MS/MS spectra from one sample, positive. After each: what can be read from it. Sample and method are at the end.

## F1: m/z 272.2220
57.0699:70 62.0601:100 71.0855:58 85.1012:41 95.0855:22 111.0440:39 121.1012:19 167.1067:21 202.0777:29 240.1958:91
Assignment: Composition C15H30NO3+; not identified further. Confidence 0.99. Observed at 9.0 min.
Annotated peaks: 240.1958 C14H26NO2+ loss of CH4O; 111.0440 C6H7O2+; 95.0855 C7H11+; 85.1012 C6H13+; 71.0855 C5H11+; 57.0699 C4H9+

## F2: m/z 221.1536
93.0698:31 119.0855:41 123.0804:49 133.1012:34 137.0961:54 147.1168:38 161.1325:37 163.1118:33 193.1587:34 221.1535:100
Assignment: Composition C14H21O2+; not identified further. Confidence 1.00. Observed at 8.9 min.
Annotated peaks: 221.1535 C14H21O2+ precursor; 193.1587 C13H21O+ loss of CO; 163.1118 C11H15O+ loss of C3H6O; 161.1325 C12H17+ loss of C2H4O2; 147.1168 C11H15+ loss of C3H6O2; 133.1012 C10H13+ loss of C4H8O2; 119.0855 C9H11+; 93.0698 C7H9+

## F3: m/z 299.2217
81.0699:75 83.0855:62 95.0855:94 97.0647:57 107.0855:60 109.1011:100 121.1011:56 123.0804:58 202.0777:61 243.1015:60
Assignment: Likely formula C17H30O4 ([M+H]+, ion C17H31O4+). Confidence 0.92. Observed at 9.3 min.
Annotated peaks: 109.1011 C8H13+; 107.0855 C8H11+; 97.0647 C6H9O+; 95.0855 C7H11+; 83.0855 C6H11+; 81.0699 C6H9+

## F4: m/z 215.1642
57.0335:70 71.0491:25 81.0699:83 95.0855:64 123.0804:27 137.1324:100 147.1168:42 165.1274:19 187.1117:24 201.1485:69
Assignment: Likely formula C12H22O3 ([M+H]+, ion C12H23O3+). Confidence 0.99. Observed at 8.9 min.
Annotated peaks: 201.1485 C11H21O3+ loss of CH2; 165.1274 C11H17O+ loss of CH6O2; 147.1168 C11H15+ loss of CH8O3; 137.1324 C10H17+ loss of C2H6O3; 95.0855 C7H11+; 81.0699 C6H9+; 71.0491 C4H7O+; 57.0335 C3H5O+

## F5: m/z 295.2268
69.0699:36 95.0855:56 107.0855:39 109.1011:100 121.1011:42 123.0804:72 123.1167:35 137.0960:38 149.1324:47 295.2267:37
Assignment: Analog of FA 18:4; mass difference +18.0106, +H2O. That gives C18H31O3+. The link is tentative. Observed at 9.1 min.
Annotated peaks: 295.2267 C18H31O3+ precursor; 149.1324 C11H17+; 123.1167 C9H15+; 109.1011 C8H13+; 107.0855 C8H11+; 95.0855 C7H11+; 69.0699 C5H9+

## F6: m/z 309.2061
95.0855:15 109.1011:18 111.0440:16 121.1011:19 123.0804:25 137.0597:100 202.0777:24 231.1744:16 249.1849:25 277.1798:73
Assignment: Composition C18H29O4+; not identified further. Confidence 0.98. Observed at 9.4 min.
Annotated peaks: 277.1798 C17H25O3+ loss of CH4O; 249.1849 C16H25O2+ loss of C2H4O2; 231.1744 C16H23O+ loss of C2H6O3; 137.0597 C8H9O2+; 111.0440 C6H7O2+; 109.1011 C8H13+; 95.0855 C7H11+

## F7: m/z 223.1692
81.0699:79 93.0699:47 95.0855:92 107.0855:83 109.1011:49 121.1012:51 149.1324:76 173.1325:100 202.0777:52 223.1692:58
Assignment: Composition C14H23O2+; not identified further. Confidence 1.00. Observed at 9.1 min.
Annotated peaks: 223.1692 C14H23O2+ precursor; 173.1325 C13H17+ loss of CH6O2; 149.1324 C11H17+ loss of C3H6O2; 109.1011 C8H13+; 107.0855 C8H11+; 95.0855 C7H11+; 93.0699 C7H9+; 81.0699 C6H9+

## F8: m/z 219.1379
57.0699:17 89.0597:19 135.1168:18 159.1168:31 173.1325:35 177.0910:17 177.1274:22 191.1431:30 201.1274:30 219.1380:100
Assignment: Composition C14H19O2+; not identified further. Confidence 1.00. Observed at 9.4 min.
Annotated peaks: 219.1380 C14H19O2+ precursor; 201.1274 C14H17O+ loss of H2O; 191.1431 C13H19O+ loss of CO; 177.1274 C12H17O+ loss of C2H2O; 177.0910 C11H13O2+ loss of C3H6; 173.1325 C13H17+ loss of CH2O2; 159.1168 C12H15+ loss of C2H4O2; 135.1168 C10H15+ loss of C4H4O2; 57.0699 C4H9+

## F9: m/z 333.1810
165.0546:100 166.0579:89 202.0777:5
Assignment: [M+H]+ of C18H24N2O4: Isoxaben, CCC(C)(CC)c1cc(NC(=O)c2c(OC)cccc2OC)on1. Confidence 0.94. Observed at 9.1 min.
Annotated peaks: 165.0546 C9H9O3+ (piece *C(=O)c1c(OC)cccc1OC)
Chance of each structure for C18H24N2O4 [M+H]+: Isoxaben, CCC(C)(CC)c1cc(NC(=O)c2c(OC)cccc2OC)on1, p=0.94; other, p=0.06

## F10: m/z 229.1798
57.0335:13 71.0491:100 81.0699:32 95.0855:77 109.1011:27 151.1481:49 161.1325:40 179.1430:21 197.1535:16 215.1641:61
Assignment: Likely formula C13H24O3 ([M+H]+, ion C13H25O3+). Likely class: Fatty Acyls. Confidence 0.95. Observed at 9.4 min.
Annotated peaks: 215.1641 C12H23O3+ loss of CH2; 197.1535 C12H21O2+ loss of CH4O; 179.1430 C12H19O+ loss of CH6O2; 161.1325 C12H17+ loss of CH8O3; 151.1481 C11H19+ loss of C2H6O3; 109.1011 C8H13+; 95.0855 C7H11+; 81.0699 C6H9+; 71.0491 C4H7O+; 57.0335 C3H5O+

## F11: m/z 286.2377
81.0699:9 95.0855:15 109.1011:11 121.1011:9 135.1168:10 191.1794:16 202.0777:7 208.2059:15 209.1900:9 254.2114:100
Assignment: Likely formula C16H31NO3 ([M+H]+, ion C16H32NO3+). Confidence 0.99. Observed at 9.4 min.
Annotated peaks: 254.2114 C15H28NO2+ loss of CH4O; 209.1900 C14H25O+ loss of C2H7NO2; 208.2059 C14H26N+ loss of C2H6O3; 191.1794 C14H23+ loss of C2H9NO3; 135.1168 C10H15+; 109.1011 C8H13+; 95.0855 C7H11+; 81.0699 C6H9+

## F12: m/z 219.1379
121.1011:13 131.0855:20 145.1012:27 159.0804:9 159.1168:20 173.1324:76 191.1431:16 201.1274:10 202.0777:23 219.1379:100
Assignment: Composition C14H19O2+; not identified further. Confidence 1.00. Observed at 9.0 min.
Annotated peaks: 219.1379 C14H19O2+ precursor; 201.1274 C14H17O+ loss of H2O; 191.1431 C13H19O+ loss of CO; 173.1324 C13H17+ loss of CH2O2; 159.1168 C12H15+ loss of C2H4O2; 159.0804 C11H11O+ loss of C3H8O; 145.1012 C11H13+ loss of C3H6O2; 131.0855 C10H11+ loss of C4H8O2

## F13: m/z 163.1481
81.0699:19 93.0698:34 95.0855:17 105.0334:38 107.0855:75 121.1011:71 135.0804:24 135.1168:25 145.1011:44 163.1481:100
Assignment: Composition C12H19+; not identified further. Confidence 1.00. Observed at 9.3 min.
Annotated peaks: 163.1481 C12H19+ precursor; 135.1168 C10H15+ loss of C2H4; 107.0855 C8H11+ loss of C4H8; 95.0855 C7H11+ loss of C5H8; 93.0698 C7H9+ loss of C5H10; 81.0699 C6H9+ loss of C6H10

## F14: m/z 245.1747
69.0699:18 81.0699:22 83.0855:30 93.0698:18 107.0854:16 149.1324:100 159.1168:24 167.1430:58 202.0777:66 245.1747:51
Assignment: Likely formula C13H24O4 ([M+H]+, ion C13H25O4+). Confidence 0.96. Observed at 8.9 min.
Annotated peaks: 245.1747 C13H25O4+ precursor; 167.1430 C11H19O+ loss of C2H6O3; 159.1168 C12H15+ loss of CH10O4; 149.1324 C11H17+ loss of C2H8O4; 107.0854 C8H11+; 93.0698 C7H9+; 83.0855 C6H11+; 81.0699 C6H9+; 69.0699 C5H9+
Chance of each structure for C13H24O4 [M+H]+: 12-methoxy-12-oxododecanoic acid, COC(=O)CCCCCCCCCCC(=O)O, p=0.08; Brassylic acid, O=C(O)CCCCCCCCCCCC(=O)O, p=0.03; other, p=0.89

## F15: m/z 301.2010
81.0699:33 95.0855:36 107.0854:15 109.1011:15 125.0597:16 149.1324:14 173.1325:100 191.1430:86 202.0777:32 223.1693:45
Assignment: Likely formula C16H28O5 ([M+H]+, ion C16H29O5+). Confidence 0.96. Observed at 9.1 min.
Annotated peaks: 223.1693 C14H23O2+ loss of C2H6O3; 191.1430 C13H19O+; 173.1325 C13H17+; 149.1324 C11H17+; 125.0597 C7H9O2+; 109.1011 C8H13+; 107.0854 C8H11+; 95.0855 C7H11+; 81.0699 C6H9+

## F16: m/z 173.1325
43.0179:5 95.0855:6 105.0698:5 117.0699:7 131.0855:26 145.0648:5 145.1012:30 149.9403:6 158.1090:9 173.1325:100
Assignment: Composition C13H17+; not identified further. Confidence 1.00. Observed at 9.2 min.
Annotated peaks: 173.1325 C13H17+ precursor; 158.1090 C12H14+•; 145.1012 C11H13+ loss of C2H4; 131.0855 C10H11+ loss of C3H6; 117.0699 C9H9+ loss of C4H8; 105.0698 C8H9+ loss of C5H8; 95.0855 C7H11+ loss of C6H6

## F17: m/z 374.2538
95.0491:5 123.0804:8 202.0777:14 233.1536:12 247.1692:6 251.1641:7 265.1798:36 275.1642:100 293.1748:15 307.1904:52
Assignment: Likely formula C19H32O6 ([M+NH4]+, ion C19H36NO6+). Confidence 0.98. Observed at 9.4 min.
Annotated peaks: 307.1904 C18H27O4+ loss of CH9NO2; 293.1748 C17H25O4+ loss of C2H11NO2; 275.1642 C17H23O3+ loss of C2H13NO3; 265.1798 C16H25O3+; 247.1692 C16H23O2+; 95.0491 C6H7O+

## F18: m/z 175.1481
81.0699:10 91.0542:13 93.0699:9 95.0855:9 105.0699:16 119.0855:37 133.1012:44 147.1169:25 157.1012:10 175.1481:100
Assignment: Composition C13H19+; not identified further. Confidence 1.00. Observed at 9.4 min.
Annotated peaks: 175.1481 C13H19+ precursor; 147.1169 C11H15+ loss of C2H4; 133.1012 C10H13+ loss of C3H6; 119.0855 C9H11+ loss of C4H8; 105.0699 C8H9+ loss of C5H10; 95.0855 C7H11+ loss of C6H8; 93.0699 C7H9+ loss of C6H10; 91.0542 C7H7+ loss of C6H12; 81.0699 C6H9+ loss of C7H10
Chance of each structure for C13H20O [M+H-H2O]+: 2,5,5-trimethyl-1,3,6,7-tetrahydronaphthalen-2-ol, CC1(O)CC=C2C(=CCCC2(C)C)C1, p=0.12; CC1=CC2=CC(O)CC(C)(C)C2CC1 (in silico), p=0.03; other, p=0.85

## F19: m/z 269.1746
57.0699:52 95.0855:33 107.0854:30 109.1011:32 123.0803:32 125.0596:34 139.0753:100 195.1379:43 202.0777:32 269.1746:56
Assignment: Composition C15H25O4+; not identified further. Confidence 0.99. Observed at 9.1 min.
Annotated peaks: 269.1746 C15H25O4+ precursor; 195.1379 C12H19O2+ loss of C3H6O2; 139.0753 C8H11O2+; 125.0596 C7H9O2+; 109.1011 C8H13+; 107.0854 C8H11+; 95.0855 C7H11+; 57.0699 C4H9+

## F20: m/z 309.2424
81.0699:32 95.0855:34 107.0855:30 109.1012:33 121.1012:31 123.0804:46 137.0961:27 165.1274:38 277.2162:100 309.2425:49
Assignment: Composition C19H33O3+; not identified further. Confidence 1.00. Observed at 8.9 min.
Annotated peaks: 309.2425 C19H33O3+ precursor; 277.2162 C18H29O2+ loss of CH4O; 165.1274 C11H17O+; 109.1012 C8H13+; 107.0855 C8H11+; 95.0855 C7H11+; 81.0699 C6H9+

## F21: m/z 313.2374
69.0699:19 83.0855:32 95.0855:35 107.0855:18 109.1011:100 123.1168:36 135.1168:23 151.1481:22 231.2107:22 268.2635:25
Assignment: Composition C18H33O4+; not identified further. Confidence 1.00. Observed at 9.0 min.
Annotated peaks: 231.2107 C17H27+ loss of CH6O4; 151.1481 C11H19+; 135.1168 C10H15+; 123.1168 C9H15+; 109.1011 C8H13+; 107.0855 C8H11+; 95.0855 C7H11+; 83.0855 C6H11+; 69.0699 C5H9+

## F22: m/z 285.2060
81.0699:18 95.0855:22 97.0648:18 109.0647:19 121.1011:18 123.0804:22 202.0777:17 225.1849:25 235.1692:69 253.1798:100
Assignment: Likely formula C16H28O4 ([M+H]+, ion C16H29O4+). Confidence 0.92. Observed at 9.3 min.
Annotated peaks: 253.1798 C15H25O3+ loss of CH4O; 235.1692 C15H23O2+ loss of CH6O2; 225.1849 C14H25O2+ loss of C2H4O2; 109.0647 C7H9O+; 97.0648 C6H9O+; 95.0855 C7H11+; 81.0699 C6H9+

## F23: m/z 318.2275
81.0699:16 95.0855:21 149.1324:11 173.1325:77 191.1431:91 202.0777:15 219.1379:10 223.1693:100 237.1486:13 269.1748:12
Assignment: Composition C16H32NO5+; not identified further. Confidence 1.00. Observed at 9.1 min.
Annotated peaks: 269.1748 C15H25O4+ loss of CH7NO; 237.1486 C14H21O3+ loss of C2H11NO2; 223.1693 C14H23O2+ loss of C2H9NO3; 219.1379 C14H19O2+ loss of C2H13NO3; 191.1431 C13H19O+; 173.1325 C13H17+; 149.1324 C11H17+; 95.0855 C7H11+; 81.0699 C6H9+

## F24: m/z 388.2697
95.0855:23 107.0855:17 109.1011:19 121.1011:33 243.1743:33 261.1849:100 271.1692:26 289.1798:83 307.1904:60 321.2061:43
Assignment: Likely formula C20H34O6 ([M+NH4]+, ion C20H38NO6+). Confidence 0.98. Observed at 9.4 min.
Annotated peaks: 321.2061 C19H29O4+ loss of CH9NO2; 307.1904 C18H27O4+ loss of C2H11NO2; 289.1798 C18H25O3+ loss of C2H13NO3; 271.1692 C18H23O2+; 261.1849 C17H25O2+; 243.1743 C17H23O+; 109.1011 C8H13+; 107.0855 C8H11+; 95.0855 C7H11+

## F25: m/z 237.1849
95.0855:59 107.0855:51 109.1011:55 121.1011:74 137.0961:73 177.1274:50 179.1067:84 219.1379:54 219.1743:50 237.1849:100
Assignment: Composition C15H25O2+; not identified further. Confidence 1.00. Observed at 9.0 min.
Annotated peaks: 237.1849 C15H25O2+ precursor; 219.1743 C15H23O+ loss of H2O; 179.1067 C11H15O2+ loss of C4H10; 177.1274 C12H17O+ loss of C3H8O; 109.1011 C8H13+; 107.0855 C8H11+; 95.0855 C7H11+

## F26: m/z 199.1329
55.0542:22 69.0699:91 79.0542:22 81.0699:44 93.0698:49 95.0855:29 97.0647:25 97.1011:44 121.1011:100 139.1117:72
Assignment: Composition C11H19O3+; not identified further. Confidence 1.00. Observed at 9.2 min.
Annotated peaks: 139.1117 C9H15O+ loss of C2H4O2; 97.1011 C7H13+; 97.0647 C6H9O+; 95.0855 C7H11+; 93.0698 C7H9+; 81.0699 C6H9+; 79.0542 C6H7+; 69.0699 C5H9+; 55.0542 C4H7+

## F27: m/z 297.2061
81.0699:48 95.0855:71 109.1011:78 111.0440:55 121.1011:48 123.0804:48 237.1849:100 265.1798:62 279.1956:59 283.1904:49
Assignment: Composition C17H29O4+; not identified further. Confidence 0.97. Observed at 9.2 min.
Annotated peaks: 283.1904 C16H27O4+ loss of CH2; 279.1956 C17H27O3+ loss of H2O; 265.1798 C16H25O3+ loss of CH4O; 237.1849 C15H25O2+ loss of C2H4O2; 111.0440 C6H7O2+; 109.1011 C8H13+; 95.0855 C7H11+; 81.0699 C6H9+

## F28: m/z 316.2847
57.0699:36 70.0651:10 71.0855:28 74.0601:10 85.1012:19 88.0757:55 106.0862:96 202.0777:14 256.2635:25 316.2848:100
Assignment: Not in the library, but it fragments like Thr-C14:0 (CCCCCCCCCCCCCC(=O)NC(C(=O)O)C(C)O) offset by -13.9793 = +H2 -O. Ion C18H38NO3+, neutral C18H37NO3. Treat the relationship as a lead only. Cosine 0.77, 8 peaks. Observed at 8.9 min.
Annotated peaks: 316.2848 C18H38NO3+ precursor; 106.0862 C4H12NO2+; 88.0757 C4H10NO+; 85.1012 C6H13+; 74.0601 C3H8NO+; 71.0855 C5H11+; 70.0651 C4H8N+; 57.0699 C4H9+

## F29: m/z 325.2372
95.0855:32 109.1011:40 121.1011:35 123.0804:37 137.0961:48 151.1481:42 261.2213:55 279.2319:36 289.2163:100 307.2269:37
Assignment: Composition C19H33O4+; not identified further. Confidence 0.98. Observed at 9.4 min.
Annotated peaks: 307.2269 C19H31O3+ loss of H2O; 289.2163 C19H29O2+ loss of 2 H2O; 279.2319 C18H31O2+ loss of CH2O2; 261.2213 C18H29O+ loss of CH2O2 + H2O; 151.1481 C11H19+; 109.1011 C8H13+; 95.0855 C7H11+

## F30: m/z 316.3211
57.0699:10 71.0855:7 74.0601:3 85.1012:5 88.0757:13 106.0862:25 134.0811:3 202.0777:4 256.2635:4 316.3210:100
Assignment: Composition C19H42NO2+; not identified further. Confidence 1.00. Observed at 8.9 min.
Annotated peaks: 316.3210 C19H42NO2+ precursor; 256.2635 C16H34NO+ loss of C3H8O; 85.1012 C6H13+; 71.0855 C5H11+; 57.0699 C4H9+

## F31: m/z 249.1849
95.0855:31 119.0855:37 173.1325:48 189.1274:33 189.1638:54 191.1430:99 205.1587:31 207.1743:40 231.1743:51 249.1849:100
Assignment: Composition C16H25O2+; not identified further. Confidence 1.00. Observed at 9.0 min.
Annotated peaks: 249.1849 C16H25O2+ precursor; 231.1743 C16H23O+ loss of H2O; 207.1743 C14H23O+ loss of C2H2O; 205.1587 C14H21O+ loss of C2H4O; 191.1430 C13H19O+ loss of C3H6O; 189.1638 C14H21+ loss of C2H4O2; 189.1274 C13H17O+ loss of C3H8O; 173.1325 C13H17+ loss of C3H8O2; 119.0855 C9H11+; 95.0855 C7H11+

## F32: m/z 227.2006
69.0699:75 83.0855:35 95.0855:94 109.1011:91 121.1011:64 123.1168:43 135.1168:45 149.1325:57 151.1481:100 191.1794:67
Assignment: Likely formula C14H26O2 ([M+H]+, ion C14H27O2+). Confidence 0.95. Observed at 9.1 min.
Annotated peaks: 191.1794 C14H23+ loss of 2 H2O; 151.1481 C11H19+ loss of C3H8O2; 149.1325 C11H17+ loss of C3H10O2; 123.1168 C9H15+; 109.1011 C8H13+; 95.0855 C7H11+; 83.0855 C6H11+; 69.0699 C5H9+

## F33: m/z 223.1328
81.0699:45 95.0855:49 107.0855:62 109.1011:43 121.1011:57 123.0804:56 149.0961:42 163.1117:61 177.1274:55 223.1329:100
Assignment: Composition C13H19O3+; not identified further. Confidence 1.00. Observed at 8.9 min.
Annotated peaks: 223.1329 C13H19O3+ precursor; 177.1274 C12H17O+ loss of CH2O2; 163.1117 C11H15O+ loss of C2H4O2; 149.0961 C10H13O+ loss of C3H6O2; 109.1011 C8H13+; 107.0855 C8H11+; 95.0855 C7H11+; 81.0699 C6H9+

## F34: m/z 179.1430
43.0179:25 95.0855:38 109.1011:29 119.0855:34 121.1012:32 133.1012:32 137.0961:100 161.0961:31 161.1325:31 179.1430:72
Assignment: Composition C12H19O+; not identified further. Confidence 1.00. Observed at 9.0 min.
Annotated peaks: 179.1430 C12H19O+ precursor; 161.1325 C12H17+ loss of H2O; 133.1012 C10H13+ loss of C2H6O; 119.0855 C9H11+ loss of C3H8O; 109.1011 C8H13+ loss of C4H6O; 95.0855 C7H11+ loss of C5H8O; 43.0179 C2H3O+

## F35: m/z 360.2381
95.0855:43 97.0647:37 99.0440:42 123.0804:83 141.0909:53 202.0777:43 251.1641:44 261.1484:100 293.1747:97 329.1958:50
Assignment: Likely formula C18H30O6 ([M+NH4]+, ion C18H34NO6+). Confidence 0.98. Observed at 9.1 min.
Annotated peaks: 329.1958 C17H29O6+ loss of CH5N; 293.1747 C17H25O4+ loss of CH9NO2; 261.1484 C16H21O3+ loss of C2H13NO3; 251.1641 C15H23O3+; 141.0909 C8H13O2+; 99.0440 C5H7O2+; 97.0647 C6H9O+; 95.0855 C7H11+

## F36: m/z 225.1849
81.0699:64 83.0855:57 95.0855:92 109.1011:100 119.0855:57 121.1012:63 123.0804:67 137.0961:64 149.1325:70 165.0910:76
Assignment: Composition C14H25O2+; not identified further. Confidence 0.99. Observed at 9.2 min.
Annotated peaks: 149.1325 C11H17+ loss of C3H8O2; 119.0855 C9H11+; 109.1011 C8H13+; 95.0855 C7H11+; 83.0855 C6H11+; 81.0699 C6H9+

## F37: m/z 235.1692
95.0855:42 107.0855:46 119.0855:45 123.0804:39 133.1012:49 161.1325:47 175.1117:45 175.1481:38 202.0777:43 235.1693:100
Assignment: Composition C15H23O2+; not identified further. Confidence 1.00. Observed at 9.4 min.
Annotated peaks: 235.1693 C15H23O2+ precursor; 175.1481 C13H19+ loss of C2H4O2; 175.1117 C12H15O+ loss of C3H8O; 161.1325 C12H17+ loss of C3H6O2; 133.1012 C10H13+; 119.0855 C9H11+; 107.0855 C8H11+; 95.0855 C7H11+

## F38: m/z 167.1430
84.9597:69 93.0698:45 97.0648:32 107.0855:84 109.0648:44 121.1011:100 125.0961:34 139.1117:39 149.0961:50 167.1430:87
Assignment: Composition C11H19O+; not identified further. Confidence 1.00. Observed at 9.1 min.
Annotated peaks: 167.1430 C11H19O+ precursor; 139.1117 C9H15O+ loss of C2H4; 125.0961 C8H13O+ loss of C3H6; 109.0648 C7H9O+ loss of C4H10; 107.0855 C8H11+ loss of C3H8O; 97.0648 C6H9O+ loss of C5H10; 93.0698 C7H9+ loss of C4H10O

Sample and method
Instrument: Orbitrap Exploris 120
Preparation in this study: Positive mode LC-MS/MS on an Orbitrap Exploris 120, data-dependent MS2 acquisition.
Material: marine dissolved organic matter
Method: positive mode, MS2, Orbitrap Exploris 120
Project: DOM Interlab LCMS Study - Lab 19
MassIVE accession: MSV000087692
